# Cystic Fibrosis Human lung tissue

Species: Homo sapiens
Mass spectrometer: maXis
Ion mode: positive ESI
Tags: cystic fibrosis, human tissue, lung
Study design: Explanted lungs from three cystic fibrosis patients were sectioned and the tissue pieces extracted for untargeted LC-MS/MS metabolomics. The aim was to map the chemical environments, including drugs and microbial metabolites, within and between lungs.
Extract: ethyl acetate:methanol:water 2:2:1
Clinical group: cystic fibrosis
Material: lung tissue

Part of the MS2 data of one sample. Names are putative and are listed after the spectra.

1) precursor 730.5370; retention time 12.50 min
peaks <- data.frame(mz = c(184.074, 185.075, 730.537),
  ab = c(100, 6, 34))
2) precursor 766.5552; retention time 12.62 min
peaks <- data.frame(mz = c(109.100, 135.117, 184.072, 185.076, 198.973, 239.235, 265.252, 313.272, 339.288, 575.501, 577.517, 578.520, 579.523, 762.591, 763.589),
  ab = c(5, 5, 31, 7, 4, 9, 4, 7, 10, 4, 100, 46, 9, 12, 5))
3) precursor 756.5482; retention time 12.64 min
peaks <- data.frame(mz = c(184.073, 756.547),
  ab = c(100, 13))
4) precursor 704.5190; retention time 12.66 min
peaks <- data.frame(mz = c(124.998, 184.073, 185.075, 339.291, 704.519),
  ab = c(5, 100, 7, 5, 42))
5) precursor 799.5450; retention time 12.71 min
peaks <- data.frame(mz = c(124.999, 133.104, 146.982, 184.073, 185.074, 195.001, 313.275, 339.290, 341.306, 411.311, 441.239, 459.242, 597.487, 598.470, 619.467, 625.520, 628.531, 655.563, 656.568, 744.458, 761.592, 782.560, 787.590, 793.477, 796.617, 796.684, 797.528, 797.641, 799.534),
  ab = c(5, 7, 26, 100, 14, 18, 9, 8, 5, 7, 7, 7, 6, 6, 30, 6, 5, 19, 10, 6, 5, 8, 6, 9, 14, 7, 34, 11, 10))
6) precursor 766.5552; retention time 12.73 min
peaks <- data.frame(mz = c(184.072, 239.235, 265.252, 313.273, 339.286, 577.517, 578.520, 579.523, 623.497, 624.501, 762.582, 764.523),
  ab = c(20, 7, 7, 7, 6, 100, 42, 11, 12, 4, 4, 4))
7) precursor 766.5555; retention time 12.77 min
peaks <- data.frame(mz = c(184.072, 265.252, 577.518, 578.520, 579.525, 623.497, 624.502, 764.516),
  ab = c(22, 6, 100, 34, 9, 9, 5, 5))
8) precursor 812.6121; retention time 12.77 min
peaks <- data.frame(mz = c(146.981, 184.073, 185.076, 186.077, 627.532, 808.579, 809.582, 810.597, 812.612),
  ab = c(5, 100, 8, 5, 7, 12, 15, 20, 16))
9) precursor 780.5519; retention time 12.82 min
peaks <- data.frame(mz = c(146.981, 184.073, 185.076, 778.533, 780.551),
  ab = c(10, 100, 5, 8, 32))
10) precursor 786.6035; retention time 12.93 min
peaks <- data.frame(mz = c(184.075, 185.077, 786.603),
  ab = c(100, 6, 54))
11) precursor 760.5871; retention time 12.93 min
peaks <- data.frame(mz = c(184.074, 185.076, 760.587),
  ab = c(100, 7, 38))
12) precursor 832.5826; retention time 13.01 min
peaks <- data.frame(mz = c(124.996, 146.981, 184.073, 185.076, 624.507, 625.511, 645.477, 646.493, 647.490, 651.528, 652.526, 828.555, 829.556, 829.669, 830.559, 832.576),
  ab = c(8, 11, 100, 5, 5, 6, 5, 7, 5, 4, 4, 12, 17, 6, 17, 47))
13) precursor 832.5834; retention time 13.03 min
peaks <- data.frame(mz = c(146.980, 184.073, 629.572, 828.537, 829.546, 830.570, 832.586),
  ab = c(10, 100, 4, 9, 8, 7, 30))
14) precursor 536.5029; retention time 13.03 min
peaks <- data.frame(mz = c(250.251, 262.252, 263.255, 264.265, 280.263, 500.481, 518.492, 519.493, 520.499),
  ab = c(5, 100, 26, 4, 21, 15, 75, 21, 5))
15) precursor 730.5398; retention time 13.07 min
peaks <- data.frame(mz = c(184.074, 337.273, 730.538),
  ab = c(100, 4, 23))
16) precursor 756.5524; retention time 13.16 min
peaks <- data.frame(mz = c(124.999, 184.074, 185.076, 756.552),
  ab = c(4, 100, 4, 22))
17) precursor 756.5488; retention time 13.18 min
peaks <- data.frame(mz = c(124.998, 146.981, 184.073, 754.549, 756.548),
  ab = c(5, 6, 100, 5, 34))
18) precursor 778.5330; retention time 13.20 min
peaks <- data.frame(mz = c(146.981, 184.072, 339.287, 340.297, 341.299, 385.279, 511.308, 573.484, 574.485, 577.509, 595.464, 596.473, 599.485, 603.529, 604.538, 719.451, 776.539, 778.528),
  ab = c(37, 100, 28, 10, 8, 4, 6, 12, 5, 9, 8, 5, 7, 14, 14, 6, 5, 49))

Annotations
1 (730.5370): Lipid: PC 32:2 (C40H76NO8P, [M+H]+).
2 (766.5552): Composition C40H81NO10P+; not identified further. Likely class: Glycerophospholipids.
3 (756.5482): Ion C42H79NO8P+, likely [M+H]+ of C42H78NO8P; structure open. Likely class: Glycerophospholipids.
4 (704.5190): PC 30:1, C38H74NO8P, [M+H]+; phosphatidylcholine by its class-specific fragments. Sum composition; the individual chains are not resolved.
5 (799.5450): No confident match or formula.
6 (766.5552): Composition C40H81NO10P+; not identified further. Likely class: Glycerophospholipids.
7 (766.5555): Lipid: PG 34:1 (C40H77O10P, [M+NH4]+).
8 (812.6121): Ion C46H87NO8P+, likely [M+H]+ of C46H86NO8P; structure open. Likely class: Glycerophospholipids.
9 (780.5519): Ion C44H79NO8P+, likely [M+H]+ of C44H78NO8P; structure open. Likely class: Glycerophospholipids.
10 (786.6035): Fragments are those of a phosphatidylcholine. Mass fits PC 36:2, C44H84NO8P, as [M+H]+.
11 (760.5871): Level 3: PC 34:1 | C42H82NO8P | [M+H]+.
12 (832.5826): Ion C48H83NO8P+, likely [M+H]+ of C48H82NO8P; structure open. Likely class: Glycerophospholipids.
13 (832.5834): Ion C48H83NO8P+, likely [M+H]+ of C48H82NO8P; structure open. Likely class: Glycerophospholipids.
14 (536.5029): Ion C34H66NO3+, likely [M+H]+ of C34H65NO3; structure open. Likely class: Sphingolipids.
15 (730.5398): phosphatidylcholine; PC 32:2; C40H76NO8P; [M+H]+.
16 (756.5524): PC 34:3, C42H78NO8P, [M+H]+; phosphatidylcholine by its class-specific fragments.
17 (756.5488): Ion C42H79NO8P+, likely [M+H]+ of C42H78NO8P; structure open. Likely class: Glycerophospholipids.
18 (778.5330): Composition C42H78NNaO8P+; not identified further. Likely class: Glycerophospholipids. Another ion of the same compound would help confirm this.
